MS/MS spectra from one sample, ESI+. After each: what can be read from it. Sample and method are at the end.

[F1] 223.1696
mz[223.1691] = 23 = C14H23O2+ (precursor) / mz[205.1589] = 100 = C14H21O+ (loss of H2O) / mz[187.1482] = 52 = C14H19+ (loss of 2 H2O) / mz[177.1639] = 15 = C13H21+ (loss of CH2O2) / mz[163.1119] = 20 = C11H15O+ (loss of C3H8O) / mz[159.1170] = 20 = C12H15+ (loss of C2H8O2) / mz[151.1119] = 23 = C10H15O+ (loss of C4H8O) / mz[145.1013] = 20 / mz[121.1012] = 18 = C9H13+ (loss of C5H10O2) / mz[113.0962] = 15 = C7H13O+ (loss of C7H10O)
Assignment: Likely formula C14H22O2 ([M+H]+, ion C14H23O2+). Confidence 0.82. Eluted at 436 s.

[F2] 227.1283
mz[177.0912] = 45 = C11H13O2+ (loss of CH6O2) / mz[167.1068] = 10 = C10H15O2+ (loss of C2H4O2) / mz[149.0963] = 100 = C10H13O+ (loss of C2H6O3) / mz[147.0806] = 12 = C10H11O+ (loss of C2H8O3) / mz[121.1013] = 25 = C9H13+ (loss of C3H6O4) / mz[121.0649] = 18 = C8H9O+ (loss of C4H10O3) / mz[107.0856] = 27 = C8H11+ (loss of C4H8O4) / mz[99.0441] = 8 = C5H7O2+ (loss of C7H12O2) / mz[93.0700] = 17 = C7H9+ (loss of C5H10O4) / mz[81.0701] = 7 = C6H9+ (loss of C6H10O4)
Assignment: Composition C12H19O4+; not identified further. Confidence 1.00. Eluted at 436 s.

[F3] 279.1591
mz[279.1593] = 60 = C16H23O4+ (precursor) / mz[247.1332] = 62 = C15H19O3+ (loss of CH4O) / mz[229.1228] = 61 = C15H17O2+ (loss of CH6O2) / mz[201.1276] = 97 = C14H17O+ (loss of C2H6O3) / mz[191.0704] = 100 = C11H11O3+ (loss of C5H12O) / mz[173.1327] = 49 = C13H17+ (loss of C3H6O4) / mz[173.0964] = 48 = C12H13O+ (loss of C4H10O3) / mz[163.0755] = 47 = C10H11O2+ (loss of C6H12O2) / mz[159.0807] = 70 = C11H11O+ (loss of C5H12O3) / mz[119.0856] = 83 = C9H11+ (loss of C7H12O4)
Assignment: Composition C16H23O4+; not identified further. Confidence 1.00. Eluted at 437 s.

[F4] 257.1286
mz[257.1289] = 100 = C15H17N2O2+ (precursor) / mz[242.1052] = 52 = C14H14N2O2+• / mz[241.0974] = 8 = C14H13N2O2+ (loss of CH4) / mz[229.1337] = 57 = C14H17N2O+ (loss of CO) / mz[229.0982] = 33 = C13H13N2O2+ (loss of C2H4) / mz[228.0892] = 37 = C13H12N2O2+• / mz[212.1072] = 18 = C14H14NO+ (loss of CH3NO) / mz[201.1389] = 7 = C13H17N2+ (loss of C2O2) / mz[200.0943] = 10 = C12H12N2O+• / mz[184.1122] = 8 = C13H14N+ (loss of C2H3NO2)
Assignment: Composition C15H17N2O2+; not identified further. Confidence 1.00. Eluted at 438 s.

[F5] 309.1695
mz[309.1696] = 100 = C17H25O5+ (precursor) / mz[277.1437] = 60 = C16H21O4+ (loss of CH4O) / mz[259.1333] = 67 = C16H19O3+ (loss of CH6O2) / mz[249.1489] = 33 = C15H21O3+ (loss of C2H4O2) / mz[235.1330] = 37 = C14H19O3+ (loss of C3H6O2) / mz[231.1384] = 43 = C15H19O2+ (loss of C2H6O3) / mz[217.1226] = 57 = C14H17O2+ (loss of C3H8O3) / mz[189.1276] = 37 = C13H17O+ (loss of C4H8O4) / mz[139.0755] = 34 = C8H11O2+ (loss of C9H14O3) / mz[97.0649] = 37 = C6H9O+
Assignment: Composition C17H25O5+; not identified further. Confidence 0.99. Eluted at 438 s.

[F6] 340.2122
mz[323.1852] = 86 = C18H27O5+ (loss of NH3) / mz[305.1741] = 49 / mz[287.1639] = 62 = C18H23O3+ (loss of 2 H2O + NH3) / mz[273.1484] = 69 = C17H21O3+ (loss of CH9NO2) / mz[255.1381] = 100 = C17H19O2+ (loss of CH11NO3) / mz[227.1433] = 77 = C16H19O+ (loss of C2H11NO4) / mz[209.1327] = 35 = C16H17+ (loss of C2H13NO5) / mz[185.1326] = 37 = C14H17+ (loss of C4H13NO5) / mz[145.1013] = 46 / mz[105.0700] = 37 = C8H9+
Assignment: Likely formula C18H26O5 ([M+NH4]+, ion C18H30NO5+). Confidence 0.96. Eluted at 439 s.

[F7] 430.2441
mz[321.1698] = 100 = C18H25O5+ (loss of C3H11NO3) / mz[289.1434] = 44 / mz[277.1433] = 12 / mz[271.1329] = 14 / mz[253.1225] = 11 / mz[243.1380] = 25 / mz[225.1278] = 15 = C16H17O+ / mz[217.1227] = 7 = C14H17O2+ / mz[199.1119] = 10 = C14H15O+ / mz[197.1326] = 11 = C15H17+
Assignment: Likely formula C21H32O8 ([M+NH4]+, ion C21H36NO8+). Confidence 0.99. Eluted at 439 s.

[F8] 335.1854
mz[257.1537] = 32 = C17H21O2+ (loss of C2H6O3) / mz[243.1381] = 60 = C16H19O2+ (loss of C3H8O3) / mz[225.1277] = 100 = C16H17O+ (loss of C3H10O4) / mz[215.1433] = 38 = C15H19O+ (loss of C4H8O4) / mz[211.1119] = 33 / mz[201.1275] = 30 = C14H17O+ (loss of C5H10O4) / mz[197.1326] = 89 = C15H17+ (loss of C4H10O5) / mz[183.1170] = 81 = C14H15+ (loss of C5H12O5) / mz[159.0806] = 29 = C11H11O+ (loss of C8H16O4) / mz[157.1014] = 30 = C12H13+ (loss of C7H14O5)
Assignment: Composition C19H27O5+; not identified further. Confidence 1.00. Eluted at 440 s.

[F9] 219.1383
mz[219.1383] = 69 = C14H19O2+ (precursor) / mz[191.1431] = 25 = C13H19O+ (loss of CO) / mz[173.1326] = 100 = C13H17+ (loss of CH2O2) / mz[159.0806] = 7 = C11H11O+ (loss of C3H8O) / mz[158.1092] = 5 / mz[145.1013] = 33 / mz[133.1012] = 4 = C10H13+ (loss of C4H6O2) / mz[131.0856] = 27 / mz[119.0856] = 8 = C9H11+ (loss of C5H8O2) / mz[105.0700] = 4 = C8H9+ (loss of C6H10O2)
Assignment: Composition C14H19O2+; not identified further. Confidence 1.00. Eluted at 440 s.

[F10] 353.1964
mz[303.1594] = 39 = C18H23O4+ (loss of CH6O2) / mz[285.1483] = 37 = C18H21O3+ (loss of CH8O3) / mz[271.1330] = 39 = C17H19O3+ (loss of C2H10O3) / mz[253.1228] = 37 = C17H17O2+ (loss of C2H12O4) / mz[243.1383] = 66 = C16H19O2+ (loss of C3H10O4) / mz[225.1278] = 100 = C16H17O+ (loss of C3H12O5) / mz[197.1326] = 85 / mz[183.1170] = 90 = C14H15+ (loss of C5H14O6) / mz[159.0806] = 36 = C11H11O+ (loss of C8H18O5) / mz[157.1014] = 39 = C12H13+ (loss of C7H16O6)
Assignment: Likely formula C19H28O6 ([M+H]+, ion C19H29O6+). Confidence 0.97. Eluted at 441 s.

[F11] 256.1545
mz[239.1280] = 21 = C13H19O4+ (loss of NH3) / mz[221.1176] = 35 = C13H17O3+ (loss of H2O + NH3) / mz[207.1018] = 71 = C12H15O3+ (loss of CH7NO) / mz[189.0912] = 97 = C12H13O2+ (loss of CH9NO2) / mz[179.1068] = 100 = C11H15O2+ (loss of C2H7NO2) / mz[163.1119] = 60 = C11H15O+ (loss of C2H7NO3) / mz[161.0963] = 78 = C11H13O+ (loss of C2H9NO3) / mz[147.0806] = 16 = C10H11O+ (loss of C3H11NO3) / mz[133.1013] = 29 = C10H13+ (loss of C3H9NO4) / mz[119.0856] = 21 = C9H11+ (loss of C4H11NO4)
Assignment: Composition C13H22NO4+; not identified further. Confidence 1.00. Eluted at 443 s.

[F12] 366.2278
mz[366.2286] = 19 = C20H32NO5+ (precursor) / mz[348.2176] = 43 = C20H30NO4+ (loss of H2O) / mz[334.2012] = 5 = C19H28NO4+ (loss of CH4O) / mz[316.1910] = 100 = C19H26NO3+ (loss of CH6O2) / mz[298.1800] = 20 = C19H24NO2+ (loss of CH8O3) / mz[288.1957] = 27 = C18H26NO2+ (loss of C2H6O3) / mz[274.1799] = 8 = C17H24NO2+ (loss of C3H8O3) / mz[229.1592] = 7 = C16H21O+ (loss of C4H11NO4) / mz[220.1336] = 10 = C13H18NO2+ (loss of C7H14O3) / mz[101.0598] = 9 = C5H9O2+
Assignment: Composition C20H32NO5+; not identified further. Confidence 1.00. Eluted at 443 s.

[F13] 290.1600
mz[273.1331] = 6 = C13H21O6+ (loss of NH3) / mz[241.1071] = 12 = C12H17O5+ (loss of CH7NO) / mz[209.0809] = 100 = C11H13O4+ (loss of C2H11NO2) / mz[181.0859] = 88 = C10H13O3+ (loss of C3H11NO3) / mz[167.0704] = 5 / mz[163.0754] = 16 = C10H11O2+ (loss of C3H13NO4) / mz[149.0598] = 18 = C9H9O2+ (loss of C4H15NO4) / mz[121.0648] = 19 = C8H9O+ (loss of C5H15NO5) / mz[107.0491] = 4 / mz[93.0699] = 5 = C7H9+ (loss of C6H15NO6)
Assignment: Likely formula C13H20O6 ([M+NH4]+, ion C13H24NO6+). Confidence 0.99. Eluted at 444 s.
Chance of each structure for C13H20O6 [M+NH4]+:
- trimethyl hept-4-ene-1,1,7-tricarboxylate, COC(=O)CCC=CCCC(C(=O)OC)C(=O)OC, p=0.11
- C=C(C(=O)OC)C(CCCCC(=O)OC)C(=O)OC (in silico), p=0.03
- not listed, p=0.86

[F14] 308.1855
mz[308.1875] = 8 = C17H26NO4+ (precursor) / mz[291.1591] = 100 = C17H23O4+ (loss of NH3) / mz[273.1486] = 42 = C17H21O3+ (loss of H2O + NH3) / mz[245.1538] = 33 = C16H21O2+ (loss of CH5NO2) / mz[227.1435] = 13 = C16H19O+ (loss of CH7NO3) / mz[217.1591] = 9 = C15H21O+ (loss of C2H5NO3) / mz[153.0912] = 28 = C9H13O2+ (loss of C8H13NO2) / mz[151.0756] = 12 = C9H11O2+ (loss of C8H15NO2) / mz[107.0856] = 5 = C8H11+ / mz[93.0700] = 9 = C7H9+
Assignment: Likely formula C17H22O4 ([M+NH4]+, ion C17H26NO4+). Confidence 0.99. Eluted at 444 s.

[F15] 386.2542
mz[345.1678] = 53 / mz[319.1910] = 57 = C19H27O4+ (loss of CH9NO2) / mz[319.1541] = 60 / mz[305.1747] = 53 = C18H25O4+ (loss of C2H11NO2) / mz[287.1645] = 100 = C18H23O3+ (loss of C2H13NO3) / mz[273.1487] = 58 = C17H21O3+ (loss of C3H15NO3) / mz[255.1382] = 76 = C17H19O2+ (loss of C3H17NO4) / mz[227.1433] = 61 / mz[213.1276] = 45 / mz[195.1172] = 47 = C15H15+ (loss of C5H21NO6)
Assignment: Likely formula C20H32O6 ([M+NH4]+, ion C20H36NO6+). Confidence 0.94. Eluted at 445 s.

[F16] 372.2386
mz[305.1744] = 84 = C18H25O4+ (loss of CH9NO2) / mz[287.1639] = 85 = C18H23O3+ (loss of CH11NO3) / mz[273.1484] = 27 = C17H21O3+ (loss of C2H13NO3) / mz[255.1380] = 81 = C17H19O2+ (loss of C2H15NO4) / mz[237.1275] = 20 / mz[227.1432] = 100 = C16H19O+ (loss of C3H15NO5) / mz[209.1326] = 44 = C16H17+ (loss of C3H17NO6) / mz[195.1169] = 22 = C15H15+ (loss of C4H19NO6) / mz[147.0805] = 17 = C10H11O+ / mz[143.0856] = 28 = C11H11+
Assignment: Likely formula C19H30O6 ([M+NH4]+, ion C19H34NO6+). Confidence 0.97. Eluted at 445 s.

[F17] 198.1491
mz[198.1495] = 100 = C11H20NO2+ (precursor) / mz[180.1110] = 21 / mz[153.1277] = 35 = C10H17O+ (loss of CH3NO) / mz[152.1437] = 72 = C10H18N+ (loss of CH2O2) / mz[138.1005] = 18 / mz[135.1170] = 74 = C10H15+ (loss of CH5NO2) / mz[107.0857] = 28 = C8H11+ (loss of C3H9NO2) / mz[95.0857] = 22 = C7H11+ (loss of C4H9NO2) / mz[93.0700] = 20 = C7H9+ (loss of C4H11NO2) / mz[81.0701] = 26 = C6H9+ (loss of C5H11NO2)
Assignment: Composition C11H20NO2+; not identified further. Confidence 1.00. Eluted at 446 s.

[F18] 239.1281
mz[239.1263] = 12 = C13H19O4+ (precursor) / mz[207.1019] = 100 = C12H15O3+ (loss of CH4O) / mz[179.1069] = 38 = C11H15O2+ (loss of C2H4O2) / mz[163.0756] = 84 = C10H11O2+ (loss of C3H8O2) / mz[161.0963] = 14 = C11H13O+ (loss of C2H6O3) / mz[151.1120] = 30 = C10H15O+ (loss of C3H4O3) / mz[147.0806] = 20 = C10H11O+ (loss of C3H8O3) / mz[133.1013] = 8 = C10H13+ (loss of C3H6O4) / mz[119.0857] = 9 = C9H11+ (loss of C4H8O4) / mz[105.0336] = 81 = C7H5O+ (loss of C6H14O3)
Assignment: Likely formula C13H18O4 ([M+H]+, ion C13H19O4+). Confidence 0.83. Eluted at 448 s.

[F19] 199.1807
mz[199.1806] = 100 = C11H23N2O+ (precursor) / mz[167.1069] = 4 / mz[157.1014] = 8 / mz[149.0963] = 9 / mz[139.0756] = 5 / mz[121.1013] = 12 = C9H13+ (loss of C2H10N2O) / mz[117.1024] = 6 = C5H13N2O+ (loss of C6H10) / mz[107.0856] = 12 = C8H11+ (loss of C3H12N2O) / mz[100.0758] = 73 = C5H10NO+ (loss of C6H13N) / mz[83.0857] = 9 = C6H11+ (loss of C5H12N2O)
Assignment: Likely formula C11H22N2O ([M+H]+, ion C11H23N2O+). Confidence 0.96. Eluted at 450 s.

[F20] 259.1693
mz[259.1693] = 100 = C17H23O2+ (precursor) / mz[241.1589] = 27 = C17H21O+ (loss of H2O) / mz[213.1640] = 72 = C16H21+ (loss of CH2O2) / mz[199.1483] = 19 = C15H19+ (loss of C2H4O2) / mz[185.1326] = 16 = C14H17+ (loss of C3H6O2) / mz[171.1170] = 21 = C13H15+ (loss of C4H8O2) / mz[159.1170] = 15 = C12H15+ (loss of C5H8O2) / mz[157.1014] = 39 = C12H13+ (loss of C5H10O2) / mz[145.1013] = 26 / mz[119.0856] = 22 = C9H11+ (loss of C8H12O2)
Assignment: Composition C17H23O2+; not identified further. Confidence 1.00. Eluted at 451 s.

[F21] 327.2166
mz[241.1589] = 49 = C17H21O+ (loss of CH10O4) / mz[213.1640] = 100 = C16H21+ (loss of C2H10O5) / mz[199.1483] = 53 = C15H19+ (loss of C3H12O5) / mz[171.1170] = 44 = C13H15+ (loss of C5H16O5) / mz[157.1013] = 76 = C12H13+ (loss of C6H18O5) / mz[145.1013] = 86 / mz[133.1013] = 50 = C10H13+ (loss of C8H18O5) / mz[119.0856] = 47 = C9H11+ / mz[107.0856] = 40 = C8H11+ / mz[81.0701] = 40 = C6H9+
Assignment: Likely formula C18H30O5 ([M+H]+, ion C18H31O5+). Confidence 0.98. Eluted at 452 s.

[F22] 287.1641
mz[287.1642] = 91 = C18H23O3+ (precursor) / mz[255.1381] = 83 = C17H19O2+ (loss of CH4O) / mz[237.1280] = 25 = C17H17O+ (loss of CH6O2) / mz[227.1433] = 100 = C16H19O+ (loss of C2H4O2) / mz[213.1275] = 45 = C15H17O+ (loss of C3H6O2) / mz[211.1119] = 25 = C15H15O+ (loss of C3H8O2) / mz[209.1327] = 85 = C16H17+ (loss of C2H6O3) / mz[195.1170] = 53 / mz[185.1325] = 28 = C14H17+ (loss of C4H6O3) / mz[157.1013] = 33 = C12H13+ (loss of C6H10O3)
Assignment: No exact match. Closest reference: a known compound, COC(=O)C1=CC(O)C23OOC1CC2(C)CCC3C(C)C ([M+H-2H2O]+ 261.1485), shifted by +26.0157 (+C2H2). That gives C18H23O3+. The link is tentative. Eluted at 452 s.

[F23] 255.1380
mz[255.1381] = 100 = C17H19O2+ (precursor) / mz[237.1283] = 10 = C17H17O+ (loss of H2O) / mz[227.1432] = 14 = C16H19O+ (loss of CO) / mz[213.1274] = 4 = C15H17O+ (loss of C2H2O) / mz[211.1118] = 12 = C15H15O+ (loss of C2H4O) / mz[209.1328] = 39 = C16H17+ (loss of CH2O2) / mz[195.1172] = 9 = C15H15+ (loss of C2H4O2) / mz[194.1091] = 4 = C15H14+• / mz[181.1015] = 4 = C14H13+ (loss of C3H6O2) / mz[163.0755] = 4 = C10H11O2+ (loss of C7H8)
Assignment: Composition C17H19O2+; not identified further. Confidence 1.00. Eluted at 453 s.

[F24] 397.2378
mz[397.2378] = 100 = C25H33O4+ (precursor) / mz[217.1225] = 7 = C14H17O2+ (loss of C11H16O2) / mz[199.1118] = 10 = C14H15O+ (loss of C11H18O3) / mz[171.1169] = 17 = C13H15+ / mz[165.0911] = 7 = C10H13O2+ / mz[159.0806] = 8 = C11H11O+ / mz[151.0754] = 13 = C9H11O2+ / mz[145.1013] = 9 / mz[131.0856] = 7 / mz[119.0856] = 7 = C9H11+
Assignment: Likely formula C25H32O4 ([M+H]+, ion C25H33O4+). Class: Prenol lipids. Confidence 0.83. Eluted at 454 s.

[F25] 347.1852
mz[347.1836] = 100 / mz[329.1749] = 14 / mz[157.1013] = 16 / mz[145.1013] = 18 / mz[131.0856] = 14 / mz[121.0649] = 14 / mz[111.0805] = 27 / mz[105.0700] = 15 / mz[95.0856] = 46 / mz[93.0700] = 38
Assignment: No annotation. Eluted at 456 s.

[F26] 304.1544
mz[304.1546] = 8 = C17H22NO4+ (precursor) / mz[287.1276] = 99 = C17H19O4+ (loss of NH3) / mz[269.1172] = 93 = C17H17O3+ (loss of H2O + NH3) / mz[251.1066] = 7 = C17H15O2+ (loss of 2 H2O + NH3) / mz[241.1226] = 53 = C16H17O2+ (loss of CH5NO2) / mz[223.1120] = 100 = C16H15O+ (loss of CH7NO3) / mz[208.0883] = 6 / mz[197.1326] = 14 = C15H17+ (loss of C2H5NO4) / mz[149.0598] = 12 = C9H9O2+ (loss of C8H13NO2) / mz[147.0442] = 64 = C9H7O2+ (loss of C8H15NO2)
Assignment: Likely formula C17H18O4 ([M+NH4]+, ion C17H22NO4+). Confidence 0.96. Eluted at 457 s.

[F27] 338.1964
mz[320.2227] = 54 / mz[285.1486] = 58 = C18H21O3+ (loss of 2 H2O + NH3) / mz[271.1330] = 78 = C17H19O3+ (loss of CH9NO2) / mz[257.1538] = 56 = C17H21O2+ (loss of CH7NO3) / mz[253.1225] = 64 = C17H17O2+ (loss of CH11NO3) / mz[243.1382] = 85 = C16H19O2+ (loss of C2H9NO3) / mz[229.1226] = 48 = C15H17O2+ (loss of C3H11NO3) / mz[225.1277] = 100 = C16H17O+ (loss of C2H11NO4) / mz[197.1327] = 83 = C15H17+ (loss of C3H11NO5) / mz[183.1171] = 71 = C14H15+ (loss of C4H13NO5)
Assignment: Composition C18H28NO5+; not identified further. Confidence 1.00. Eluted at 457 s.

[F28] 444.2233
mz[377.1596] = 81 = C20H25O7+ (loss of CH9NO2) / mz[359.1493] = 100 = C20H23O6+ (loss of CH11NO3) / mz[341.1389] = 41 = C20H21O5+ (loss of CH13NO4) / mz[331.1542] = 70 = C19H23O5+ (loss of C2H11NO4) / mz[313.1436] = 69 = C19H21O4+ (loss of C2H13NO5) / mz[303.1594] = 26 = C18H23O4+ (loss of C3H11NO5) / mz[295.1332] = 52 = C19H19O3+ (loss of C2H15NO6) / mz[285.1486] = 30 = C18H21O3+ (loss of C3H13NO6) / mz[267.1380] = 50 = C18H19O2+ (loss of C3H15NO7) / mz[133.1013] = 62 = C10H13+
Assignment: Likely formula C21H30O9 ([M+NH4]+, ion C21H34NO9+). Confidence 0.99. Eluted at 458 s.

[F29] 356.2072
mz[339.1806] = 17 = C18H27O6+ (loss of NH3) / mz[321.1696] = 10 = C18H25O5+ (loss of H2O + NH3) / mz[293.1745] = 13 = C17H25O4+ (loss of CH5NO2) / mz[289.1434] = 14 = C17H21O4+ (loss of CH9NO2) / mz[261.1486] = 100 = C16H21O3+ (loss of C2H9NO3) / mz[243.1381] = 26 = C16H19O2+ (loss of C2H11NO4) / mz[205.0861] = 7 / mz[201.0912] = 7 / mz[197.1326] = 12 = C15H17+ (loss of C3H13NO6) / mz[177.0911] = 35 = C11H13O2+ (loss of C7H17NO4)
Assignment: Likely formula C18H26O6 ([M+NH4]+, ion C18H30NO6+). Confidence 1.00. Eluted at 459 s.

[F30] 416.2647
mz[416.2650] = 38 = C21H38NO7+ (precursor) / mz[398.2548] = 10 = C21H36NO6+ (loss of H2O) / mz[380.2440] = 7 = C21H34NO5+ (loss of 2 H2O) / mz[284.1645] = 4 = C18H22NO2+ (loss of C3H16O5) / mz[193.1224] = 2 / mz[122.0812] = 6 = C4H12NO3+ / mz[104.0707] = 100 = C4H10NO2+ / mz[86.0602] = 3
Assignment: Ion formula probably C21H38NO7+. Confidence 0.63. Eluted at 459 s.

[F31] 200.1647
mz[183.1382] = 23 = C11H19O2+ (loss of NH3) / mz[165.1277] = 47 = C11H17O+ (loss of H2O + NH3) / mz[147.1170] = 63 = C11H15+ (loss of 2 H2O + NH3) / mz[123.1169] = 17 = C9H15+ (loss of C2H7NO2) / mz[121.1013] = 14 = C9H13+ (loss of C2H9NO2) / mz[119.0857] = 16 = C9H11+ (loss of C2H11NO2) / mz[105.0700] = 16 = C8H9+ (loss of C3H13NO2) / mz[95.0856] = 99 = C7H11+ (loss of C4H11NO2) / mz[85.0650] = 55 = C5H9O+ (loss of C6H13NO) / mz[81.0701] = 100 = C6H9+ (loss of C5H13NO2)
Assignment: Composition C11H22NO2+; not identified further. Confidence 0.96. Eluted at 460 s.

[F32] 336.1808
mz[319.1544] = 26 = C18H23O5+ (loss of NH3) / mz[301.1434] = 40 = C18H21O4+ (loss of H2O + NH3) / mz[287.1259] = 8 / mz[283.1332] = 11 = C18H19O3+ (loss of 2 H2O + NH3) / mz[269.1173] = 100 = C17H17O3+ (loss of CH9NO2) / mz[251.1069] = 12 = C17H15O2+ (loss of CH11NO3) / mz[241.1225] = 66 = C16H17O2+ (loss of C2H9NO3) / mz[223.1123] = 25 = C16H15O+ (loss of C2H11NO4) / mz[213.1278] = 14 = C15H17O+ (loss of C3H9NO4) / mz[195.1169] = 16 = C15H15+ (loss of C3H11NO5)
Assignment: Likely formula C18H22O5 ([M+NH4]+, ion C18H26NO5+). Confidence 1.00. Eluted at 460 s.

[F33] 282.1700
mz[265.1434] = 2 / mz[247.1332] = 4 = C15H19O3+ (loss of H2O + NH3) / mz[229.1227] = 3 / mz[219.1383] = 100 = C14H19O2+ (loss of CH5NO2) / mz[201.1276] = 10 = C14H17O+ (loss of CH7NO3) / mz[173.1327] = 8 = C13H17+ (loss of C2H7NO4) / mz[145.1013] = 35 / mz[131.0857] = 3 / mz[99.0441] = 15 = C5H7O2+ (loss of C10H17NO2)
Assignment: Composition C15H24NO4+; not identified further. Confidence 1.00. Eluted at 462 s.

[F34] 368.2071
mz[291.1590] = 100 = C17H23O4+ (loss of C2H7NO2) / mz[273.1486] = 99 = C17H21O3+ (loss of C2H9NO3) / mz[255.1381] = 84 = C17H19O2+ (loss of C2H11NO4) / mz[245.1535] = 15 = C16H21O2+ (loss of C3H9NO4) / mz[229.1588] = 13 = C16H21O+ (loss of C3H9NO5) / mz[227.1433] = 26 = C16H19O+ (loss of C3H11NO5) / mz[215.1433] = 18 = C15H19O+ (loss of C4H11NO5) / mz[213.0912] = 19 / mz[209.1328] = 18 = C16H17+ (loss of C3H13NO6) / mz[145.0861] = 55
Assignment: Likely formula C19H26O6 ([M+NH4]+, ion C19H30NO6+). Confidence 0.97. Eluted at 466 s.

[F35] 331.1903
mz[331.1904] = 97 = C20H27O4+ (precursor) / mz[313.1797] = 81 = C20H25O3+ (loss of H2O) / mz[285.1848] = 64 = C19H25O2+ (loss of CH2O2) / mz[183.1169] = 67 = C14H15+ (loss of C6H12O4) / mz[157.1014] = 63 = C12H13+ (loss of C8H14O4) / mz[145.1013] = 67 / mz[143.0858] = 66 = C11H11+ (loss of C9H16O4) / mz[139.0392] = 83 = C7H7O3+ (loss of C13H20O) / mz[109.1014] = 71 = C8H13+ / mz[83.0493] = 100 = C5H7O+
Assignment: Composition C20H27O4+; not identified further. Confidence 0.98. Eluted at 467 s.

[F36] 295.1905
mz[277.1803] = 38 = C17H25O3+ (loss of H2O) / mz[245.1537] = 38 = C16H21O2+ (loss of CH6O2) / mz[217.1589] = 42 = C15H21O+ (loss of C2H6O3) / mz[203.1432] = 41 = C14H19O+ (loss of C3H8O3) / mz[167.1068] = 54 = C10H15O2+ (loss of C7H12O2) / mz[157.0863] = 32 = C8H13O3+ (loss of C9H14O) / mz[149.0963] = 36 = C10H13O+ (loss of C7H14O3) / mz[125.0598] = 80 = C7H9O2+ (loss of C10H18O2) / mz[121.1013] = 37 = C9H13+ (loss of C8H14O4) / mz[97.0649] = 100 = C6H9O+ (loss of C11H18O3)
Assignment: Composition C17H27O4+; not identified further. Confidence 1.00. Eluted at 467 s.

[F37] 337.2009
mz[337.2009] = 100 = C19H29O5+ (precursor) / mz[305.1744] = 11 = C18H25O4+ (loss of CH4O) / mz[235.1332] = 93 = C14H19O3+ (loss of C5H10O2) / mz[227.1433] = 8 = C16H19O+ (loss of C3H10O4) / mz[217.1228] = 7 = C14H17O2+ (loss of C5H12O3) / mz[213.1276] = 13 / mz[207.1382] = 17 = C13H19O2+ (loss of C6H10O3) / mz[189.1276] = 11 = C13H17O+ (loss of C6H12O4) / mz[151.0756] = 37 = C9H11O2+ (loss of C10H18O3) / mz[97.0285] = 26 = C5H5O2+
Assignment: Composition C19H29O5+; not identified further. Confidence 1.00. Eluted at 469 s.

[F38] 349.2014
mz[349.2006] = 100 = C20H29O5+ (precursor) / mz[331.1907] = 42 = C20H27O4+ (loss of H2O) / mz[285.1845] = 37 = C19H25O2+ (loss of CH2O2 + H2O) / mz[151.0756] = 56 = C9H11O2+ (loss of C11H18O3) / mz[109.1013] = 37 = C8H13+ / mz[107.0857] = 45 = C8H11+ / mz[105.0699] = 35 = C8H9+ / mz[101.0599] = 97 = C5H9O2+ / mz[95.0856] = 47 = C7H11+ / mz[93.0700] = 34 = C7H9+
Assignment: Likely formula C20H28O5 ([M+H]+, ion C20H29O5+). Confidence 0.84. Eluted at 471 s.

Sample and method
Source given for the study: environmental samples
Acquired on: Q Exactive
Setting: coral reef, Moorea
Material: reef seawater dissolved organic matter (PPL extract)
Extract: solid-phase extraction (PPL)
Dataset: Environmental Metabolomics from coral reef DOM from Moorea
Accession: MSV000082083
